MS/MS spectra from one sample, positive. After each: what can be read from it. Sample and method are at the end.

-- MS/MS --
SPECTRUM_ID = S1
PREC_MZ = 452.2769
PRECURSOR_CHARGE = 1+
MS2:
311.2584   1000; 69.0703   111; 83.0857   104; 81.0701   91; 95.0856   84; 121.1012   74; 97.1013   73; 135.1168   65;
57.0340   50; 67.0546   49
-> lysophosphatidylethanolamine; LPE 16:1; C21H42NO7P; [M+H]+. Retention 4.8 min.
Assigned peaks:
  m/z 57.0340 C3H5O+
  m/z 67.0546 C5H7+
  m/z 69.0703 C5H9+
  m/z 81.0701 C6H9+
  m/z 83.0857 C6H11+
  m/z 95.0856 C7H11+
  m/z 97.1013 C7H13+
  m/z 121.1012 C9H13+
  m/z 135.1168 C10H15+
  m/z 311.2584 C19H35O3+ (loss of C2H8NO4P)

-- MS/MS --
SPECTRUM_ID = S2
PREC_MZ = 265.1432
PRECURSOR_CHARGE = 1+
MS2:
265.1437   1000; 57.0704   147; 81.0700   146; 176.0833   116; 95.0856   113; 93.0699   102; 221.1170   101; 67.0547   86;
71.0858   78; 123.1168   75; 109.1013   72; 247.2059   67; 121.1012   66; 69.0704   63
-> The ion is C15H21O4+. (p = 0.99). Retention 4.8 min.
Assigned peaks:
  m/z 57.0704 C4H9+
  m/z 67.0547 C5H7+ (loss of C10H14O4)
  m/z 69.0704 C5H9+ (loss of C10H12O4)
  m/z 71.0858 C5H11+ (loss of C10H10O4)
  m/z 81.0700 C6H9+ (loss of C9H12O4)
  m/z 93.0699 C7H9+ (loss of C8H12O4)
  m/z 95.0856 C7H11+ (loss of C8H10O4)
  m/z 109.1013 C8H13+ (loss of C7H8O4)
  m/z 121.1012 C9H13+ (loss of C6H8O4)
  m/z 123.1168 C9H15+ (loss of C6H6O4)
  m/z 176.0833 C11H12O2+•
  m/z 221.1170 C13H17O3+ (loss of C2H4O)
  m/z 265.1437 precursor

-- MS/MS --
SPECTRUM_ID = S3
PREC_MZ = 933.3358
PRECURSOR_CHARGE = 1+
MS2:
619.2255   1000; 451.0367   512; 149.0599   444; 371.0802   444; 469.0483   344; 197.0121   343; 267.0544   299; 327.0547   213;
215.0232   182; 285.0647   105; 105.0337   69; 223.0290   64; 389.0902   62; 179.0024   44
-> Unassigned. Retention 4.9 min.

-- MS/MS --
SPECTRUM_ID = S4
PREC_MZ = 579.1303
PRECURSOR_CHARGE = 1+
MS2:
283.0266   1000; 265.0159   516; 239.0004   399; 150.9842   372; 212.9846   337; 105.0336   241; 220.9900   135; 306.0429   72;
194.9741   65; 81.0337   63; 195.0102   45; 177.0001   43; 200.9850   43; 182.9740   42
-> Unknown. Retention 4.9 min.

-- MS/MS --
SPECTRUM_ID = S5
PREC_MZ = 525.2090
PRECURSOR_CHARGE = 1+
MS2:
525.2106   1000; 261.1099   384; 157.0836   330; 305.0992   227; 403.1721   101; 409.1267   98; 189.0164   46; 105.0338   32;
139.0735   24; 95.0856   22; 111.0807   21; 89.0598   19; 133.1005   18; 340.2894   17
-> C27H34NaO9+; most likely C27H34O9 as [M+Na]+. No structure assigned. Likely class: Benzene and substituted derivatives. (p = 1.00). Retention 5.1 min.
Assigned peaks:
  m/z 89.0598 C4H9O2+
  m/z 95.0856 C7H11+
  m/z 105.0338 C7H5O+
  m/z 111.0807 C7H11O+
  m/z 133.1005 C10H13+
  m/z 139.0735 C6H12NaO2+
  m/z 157.0836 C6H14NaO3+
  m/z 189.0164 C8H6NaO4+
  m/z 261.1099 C13H18NaO4+
  m/z 305.0992 C14H18NaO6+
  m/z 403.1721 C20H28NaO7+ (loss of C7H6O2)
  m/z 409.1267 C21H22NaO7+ (loss of C6H12O2)
  m/z 525.2106 precursor

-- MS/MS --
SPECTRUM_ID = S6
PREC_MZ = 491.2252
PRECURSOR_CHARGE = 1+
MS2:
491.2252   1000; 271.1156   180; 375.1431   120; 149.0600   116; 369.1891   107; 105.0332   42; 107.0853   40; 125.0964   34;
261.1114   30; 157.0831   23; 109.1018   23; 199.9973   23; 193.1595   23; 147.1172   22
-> C24H36NaO9+; most likely C24H36O9 as [M+Na]+. No structure assigned. Likely class: Benzene and substituted derivatives. (p = 0.91). Retention 4.8 min.
Assigned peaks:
  m/z 105.0332 C7H5O+
  m/z 107.0853 C8H11+
  m/z 109.1018 C8H13+
  m/z 125.0964 C8H13O+
  m/z 147.1172 C11H15+
  m/z 149.0600 C9H9O2+
  m/z 157.0831 C6H14NaO3+
  m/z 193.1595 C13H21O+
  m/z 261.1114 C15H17O4+
  m/z 271.1156 C11H20NaO6+
  m/z 369.1891 C17H30NaO7+ (loss of C7H6O2)
  m/z 491.2252 precursor

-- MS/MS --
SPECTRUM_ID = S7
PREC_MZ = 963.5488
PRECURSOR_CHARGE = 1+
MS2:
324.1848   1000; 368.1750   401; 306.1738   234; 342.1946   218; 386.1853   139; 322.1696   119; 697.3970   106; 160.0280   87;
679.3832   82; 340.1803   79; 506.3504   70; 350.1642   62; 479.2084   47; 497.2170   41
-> Unassigned. Retention 4.7 min.

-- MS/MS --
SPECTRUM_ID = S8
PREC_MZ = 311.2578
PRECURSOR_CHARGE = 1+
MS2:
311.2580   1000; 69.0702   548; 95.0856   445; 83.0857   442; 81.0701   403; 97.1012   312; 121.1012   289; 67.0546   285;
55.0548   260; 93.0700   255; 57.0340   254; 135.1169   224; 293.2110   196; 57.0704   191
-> The ion is C19H35O3+. Likely class: Glycerolipids. May be an in-source fragment. (p = 1.00). Retention 4.9 min.
Assigned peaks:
  m/z 55.0548 C4H7+
  m/z 57.0340 C3H5O+
  m/z 57.0704 C4H9+
  m/z 67.0546 C5H7+
  m/z 69.0702 C5H9+
  m/z 81.0701 C6H9+
  m/z 83.0857 C6H11+
  m/z 93.0700 C7H9+
  m/z 95.0856 C7H11+
  m/z 97.1012 C7H13+
  m/z 121.1012 C9H13+ (loss of C10H22O3)
  m/z 135.1169 C10H15+ (loss of C9H20O3)
  m/z 311.2580 precursor

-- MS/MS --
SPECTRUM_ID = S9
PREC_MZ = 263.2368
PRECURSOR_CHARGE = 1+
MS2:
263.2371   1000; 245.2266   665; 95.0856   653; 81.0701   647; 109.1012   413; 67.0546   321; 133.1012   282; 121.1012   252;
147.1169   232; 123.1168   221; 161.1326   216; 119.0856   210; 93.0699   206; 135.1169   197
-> The ion is C18H31O+. Likely class: Fatty Acyls. (p = 1.00). Retention 4.9 min.
Assigned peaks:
  m/z 67.0546 C5H7+ (loss of C13H24O)
  m/z 81.0701 C6H9+ (loss of C12H22O)
  m/z 93.0699 C7H9+ (loss of C11H22O)
  m/z 95.0856 C7H11+ (loss of C11H20O)
  m/z 109.1012 C8H13+ (loss of C10H18O)
  m/z 119.0856 C9H11+ (loss of C9H20O)
  m/z 121.1012 C9H13+ (loss of C9H18O)
  m/z 123.1168 C9H15+ (loss of C9H16O)
  m/z 133.1012 C10H13+ (loss of C8H18O)
  m/z 135.1169 C10H15+ (loss of C8H16O)
  m/z 147.1169 C11H15+ (loss of C7H16O)
  m/z 161.1326 C12H17+ (loss of C6H14O)
  m/z 245.2266 C18H29+ (loss of H2O)
  m/z 263.2371 precursor

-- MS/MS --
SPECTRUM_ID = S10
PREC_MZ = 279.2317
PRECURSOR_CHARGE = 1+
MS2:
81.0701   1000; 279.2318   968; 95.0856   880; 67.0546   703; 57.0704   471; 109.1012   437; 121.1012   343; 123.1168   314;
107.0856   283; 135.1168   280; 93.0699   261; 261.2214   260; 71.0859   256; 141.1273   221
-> The ion is C18H31O2+. (p = 1.00). Retention 5.1 min.
Assigned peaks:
  m/z 57.0704 C4H9+
  m/z 67.0546 C5H7+
  m/z 71.0859 C5H11+
  m/z 81.0701 C6H9+ (loss of C12H22O2)
  m/z 93.0699 C7H9+ (loss of C11H22O2)
  m/z 95.0856 C7H11+ (loss of C11H20O2)
  m/z 107.0856 C8H11+ (loss of C10H20O2)
  m/z 109.1012 C8H13+ (loss of C10H18O2)
  m/z 121.1012 C9H13+ (loss of C9H18O2)
  m/z 123.1168 C9H15+ (loss of C9H16O2)
  m/z 135.1168 C10H15+ (loss of C8H16O2)
  m/z 141.1273 C9H17O+ (loss of C9H14O)
  m/z 261.2214 C18H29O+ (loss of H2O)
  m/z 279.2318 precursor

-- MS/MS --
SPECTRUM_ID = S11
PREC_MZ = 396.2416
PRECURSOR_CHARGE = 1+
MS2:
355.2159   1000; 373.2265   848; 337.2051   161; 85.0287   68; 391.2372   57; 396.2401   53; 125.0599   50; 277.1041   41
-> No annotation. Retention 5.0 min.

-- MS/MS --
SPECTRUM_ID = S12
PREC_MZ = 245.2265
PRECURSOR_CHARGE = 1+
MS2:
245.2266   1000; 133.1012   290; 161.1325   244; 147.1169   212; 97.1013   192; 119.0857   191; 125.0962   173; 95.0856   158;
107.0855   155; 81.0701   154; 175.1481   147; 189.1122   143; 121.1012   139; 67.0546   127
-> The ion is C18H29+. (p = 1.00). Retention 4.9 min.
Assigned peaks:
  m/z 67.0546 C5H7+ (loss of C13H22)
  m/z 81.0701 C6H9+ (loss of C12H20)
  m/z 95.0856 C7H11+ (loss of C11H18)
  m/z 97.1013 C7H13+ (loss of C11H16)
  m/z 107.0855 C8H11+ (loss of C10H18)
  m/z 119.0857 C9H11+ (loss of C9H18)
  m/z 121.1012 C9H13+ (loss of C9H16)
  m/z 133.1012 C10H13+ (loss of C8H16)
  m/z 147.1169 C11H15+ (loss of C7H14)
  m/z 161.1325 C12H17+ (loss of C6H12)
  m/z 175.1481 C13H19+ (loss of C5H10)
  m/z 245.2266 precursor

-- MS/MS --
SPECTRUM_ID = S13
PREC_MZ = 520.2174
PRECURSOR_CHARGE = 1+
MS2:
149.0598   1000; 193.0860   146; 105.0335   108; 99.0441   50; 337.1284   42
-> C26H34NO10+; most likely C26H30O10 as [M+NH4]+. No structure assigned. (p = 0.97). Retention 5.0 min.
Assigned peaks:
  m/z 99.0441 C5H7O2+
  m/z 105.0335 C7H5O+
  m/z 149.0598 C9H9O2+
  m/z 193.0860 C11H13O3+
  m/z 337.1284 C17H21O7+ (loss of C9H13NO3)
Chance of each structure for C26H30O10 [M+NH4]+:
  O=C(CCC(=O)OCCOCCOC(=O)c1ccccc1)OCCOCCOC(=O)c1ccccc1 (in silico), p=0.23
  not listed, p=0.77

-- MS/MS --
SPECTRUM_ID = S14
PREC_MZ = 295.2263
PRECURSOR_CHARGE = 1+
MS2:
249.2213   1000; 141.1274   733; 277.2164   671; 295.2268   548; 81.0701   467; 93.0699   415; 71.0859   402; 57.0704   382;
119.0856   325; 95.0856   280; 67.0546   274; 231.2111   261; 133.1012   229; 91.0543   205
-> The ion is C18H31O3+. (p = 1.00). Retention 4.8 min.
Assigned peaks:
  m/z 57.0704 C4H9+
  m/z 67.0546 C5H7+
  m/z 71.0859 C5H11+
  m/z 81.0701 C6H9+
  m/z 91.0543 C7H7+
  m/z 93.0699 C7H9+
  m/z 95.0856 C7H11+
  m/z 119.0856 C9H11+ (loss of C9H20O3)
  m/z 133.1012 C10H13+ (loss of C8H18O3)
  m/z 141.1274 C9H17O+ (loss of C9H14O2)
  m/z 231.2111 C17H27+ (loss of CH2O2 + H2O)
  m/z 249.2213 C17H29O+ (loss of CH2O2)
  m/z 277.2164 C18H29O2+ (loss of H2O)
  m/z 295.2268 precursor

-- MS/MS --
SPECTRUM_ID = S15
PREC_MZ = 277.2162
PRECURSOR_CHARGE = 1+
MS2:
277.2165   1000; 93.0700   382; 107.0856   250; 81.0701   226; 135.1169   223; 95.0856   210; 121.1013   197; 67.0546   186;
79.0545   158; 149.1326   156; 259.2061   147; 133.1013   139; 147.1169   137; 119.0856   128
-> The ion is C18H29O2+. (p = 1.00). Retention 4.8 min.
Assigned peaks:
  m/z 67.0546 C5H7+
  m/z 79.0545 C6H7+ (loss of C12H22O2)
  m/z 81.0701 C6H9+ (loss of C12H20O2)
  m/z 93.0700 C7H9+ (loss of C11H20O2)
  m/z 95.0856 C7H11+ (loss of C11H18O2)
  m/z 107.0856 C8H11+ (loss of C10H18O2)
  m/z 119.0856 C9H11+ (loss of C9H18O2)
  m/z 121.1013 C9H13+ (loss of C9H16O2)
  m/z 133.1013 C10H13+ (loss of C8H16O2)
  m/z 135.1169 C10H15+ (loss of C8H14O2)
  m/z 147.1169 C11H15+ (loss of C7H14O2)
  m/z 149.1326 C11H17+ (loss of C7H12O2)
  m/z 259.2061 C18H27O+ (loss of H2O)
  m/z 277.2165 precursor

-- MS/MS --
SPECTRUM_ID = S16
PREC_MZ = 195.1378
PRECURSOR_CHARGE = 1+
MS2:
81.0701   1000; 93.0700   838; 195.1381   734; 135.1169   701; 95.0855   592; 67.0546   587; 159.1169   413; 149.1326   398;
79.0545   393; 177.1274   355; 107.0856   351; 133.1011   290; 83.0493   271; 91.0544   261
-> The ion is C12H19O2+. (p = 1.00). Retention 4.8 min.
Assigned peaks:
  m/z 67.0546 C5H7+ (loss of C7H12O2)
  m/z 79.0545 C6H7+ (loss of C6H12O2)
  m/z 81.0701 C6H9+ (loss of C6H10O2)
  m/z 83.0493 C5H7O+ (loss of C7H12O)
  m/z 91.0544 C7H7+ (loss of C5H12O2)
  m/z 93.0700 C7H9+ (loss of C5H10O2)
  m/z 95.0855 C7H11+ (loss of C5H8O2)
  m/z 107.0856 C8H11+ (loss of C4H8O2)
  m/z 133.1011 C10H13+ (loss of C2H6O2)
  m/z 135.1169 C10H15+ (loss of C2H4O2)
  m/z 149.1326 C11H17+ (loss of CH2O2)
  m/z 159.1169 C12H15+ (loss of 2 H2O)
  m/z 177.1274 C12H17O+ (loss of H2O)
  m/z 195.1381 precursor

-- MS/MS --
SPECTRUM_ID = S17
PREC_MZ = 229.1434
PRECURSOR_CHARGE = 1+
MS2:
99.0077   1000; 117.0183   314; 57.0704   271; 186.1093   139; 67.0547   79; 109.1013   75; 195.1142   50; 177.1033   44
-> C12H21O4+; most likely C12H20O4 as [M+H]+. No structure assigned. Likely class: Fatty Acyls. (p = 0.96). Retention 5.1 min.
Assigned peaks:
  m/z 57.0704 C4H9+ (loss of C8H12O4)
  m/z 67.0547 C5H7+ (loss of C7H14O4)
  m/z 99.0077 C4H3O3+ (loss of C8H18O)
  m/z 109.1013 C8H13+ (loss of C4H8O4)
  m/z 117.0183 C4H5O4+ (loss of C8H16)
Chance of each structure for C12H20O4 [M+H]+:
  bis(2-methylpropyl) (E)-but-2-enedioate, CC(C)COC(=O)C=CC(=O)OCC(C)C, p=0.30
  Dibutyl maleate, CCCCOC(=O)C=CC(=O)OCCCC, p=0.29
  bis(2-methylpropyl) 2-methylidenepropanedioate, C=C(C(=O)OCC(C)C)C(=O)OCC(C)C, p=0.05
  not listed, p=0.36

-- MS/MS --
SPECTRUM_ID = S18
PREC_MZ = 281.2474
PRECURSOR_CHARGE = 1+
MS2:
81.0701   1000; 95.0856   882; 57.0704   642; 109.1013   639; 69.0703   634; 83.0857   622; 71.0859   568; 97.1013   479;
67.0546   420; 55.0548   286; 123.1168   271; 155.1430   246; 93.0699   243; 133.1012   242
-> The ion is C18H33O2+. Likely class: Fatty Acyls. (p = 1.00). Retention 5.1 min.
Assigned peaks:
  m/z 55.0548 C4H7+
  m/z 57.0704 C4H9+
  m/z 67.0546 C5H7+
  m/z 69.0703 C5H9+
  m/z 71.0859 C5H11+
  m/z 81.0701 C6H9+
  m/z 83.0857 C6H11+ (loss of C12H22O2)
  m/z 93.0699 C7H9+ (loss of C11H24O2)
  m/z 95.0856 C7H11+ (loss of C11H22O2)
  m/z 97.1013 C7H13+ (loss of C11H20O2)
  m/z 109.1013 C8H13+ (loss of C10H20O2)
  m/z 123.1168 C9H15+ (loss of C9H18O2)
  m/z 133.1012 C10H13+ (loss of C8H20O2)
  m/z 155.1430 C10H19O+ (loss of C8H14O)
Chance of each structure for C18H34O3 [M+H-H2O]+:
  10-Oxooctadecanoic acid, CCCCCCCCC(=O)CCCCCCCCC(=O)O, p=0.30
  FA 18:1+1O, CCCCCCCCC1OC1CCCCCCCC(=O)O, p=0.03
  not listed, p=0.67

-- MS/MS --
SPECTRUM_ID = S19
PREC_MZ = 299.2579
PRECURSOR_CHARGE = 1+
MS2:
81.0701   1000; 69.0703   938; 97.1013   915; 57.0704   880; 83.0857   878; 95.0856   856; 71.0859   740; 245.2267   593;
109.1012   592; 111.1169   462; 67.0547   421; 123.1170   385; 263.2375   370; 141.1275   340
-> The ion is C18H35O3+. Likely class: Fatty Acyls. (p = 1.00). Retention 4.9 min.
Assigned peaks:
  m/z 57.0704 C4H9+
  m/z 67.0547 C5H7+
  m/z 69.0703 C5H9+
  m/z 71.0859 C5H11+
  m/z 81.0701 C6H9+
  m/z 83.0857 C6H11+
  m/z 95.0856 C7H11+
  m/z 97.1013 C7H13+
  m/z 109.1012 C8H13+ (loss of C10H22O3)
  m/z 111.1169 C8H15+ (loss of C10H20O3)
  m/z 123.1170 C9H15+ (loss of C9H20O3)
  m/z 141.1275 C9H17O+ (loss of C9H18O2)
  m/z 245.2267 C18H29+ (loss of 3 H2O)
  m/z 263.2375 C18H31O+ (loss of 2 H2O)

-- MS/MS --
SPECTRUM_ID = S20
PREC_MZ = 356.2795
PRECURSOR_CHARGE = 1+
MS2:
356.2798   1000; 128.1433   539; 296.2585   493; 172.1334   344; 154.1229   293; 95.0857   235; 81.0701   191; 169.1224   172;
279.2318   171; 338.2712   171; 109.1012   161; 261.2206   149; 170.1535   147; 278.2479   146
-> The ion is C20H38NO4+. (p = 0.99). Retention 5.0 min.
Assigned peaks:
  m/z 81.0701 C6H9+
  m/z 95.0857 C7H11+
  m/z 109.1012 C8H13+
  m/z 128.1433 C8H18N+
  m/z 154.1229 C9H16NO+
  m/z 169.1224 C10H17O2+ (loss of C10H21NO2)
  m/z 170.1535 C10H20NO+ (loss of C10H18O3)
  m/z 172.1334 C9H18NO2+ (loss of C11H20O2)
  m/z 261.2206 C18H29O+ (loss of C2H9NO3)
  m/z 278.2479 C18H32NO+ (loss of C2H6O3)
  m/z 279.2318 C18H31O2+ (loss of C2H7NO2)
  m/z 296.2585 C18H34NO2+ (loss of C2H4O2)
  m/z 356.2798 precursor

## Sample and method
Sample origin: Homo sapiens
Instrument: Q Exactive
Study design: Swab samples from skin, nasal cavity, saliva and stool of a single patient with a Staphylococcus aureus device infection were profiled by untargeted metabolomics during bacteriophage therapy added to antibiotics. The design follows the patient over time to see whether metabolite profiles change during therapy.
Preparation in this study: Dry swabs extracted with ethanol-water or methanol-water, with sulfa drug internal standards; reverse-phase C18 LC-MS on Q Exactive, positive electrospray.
This injection: material: saliva swab; extract: methanol-water (4:1); time: day 18; method: C18 reverse phase, positive ESI, Q Exactive; treatment: bacteriophage therapy with antibiotics; clinical group: Staphylococcus aureus device infection
Study: Bacteriophage
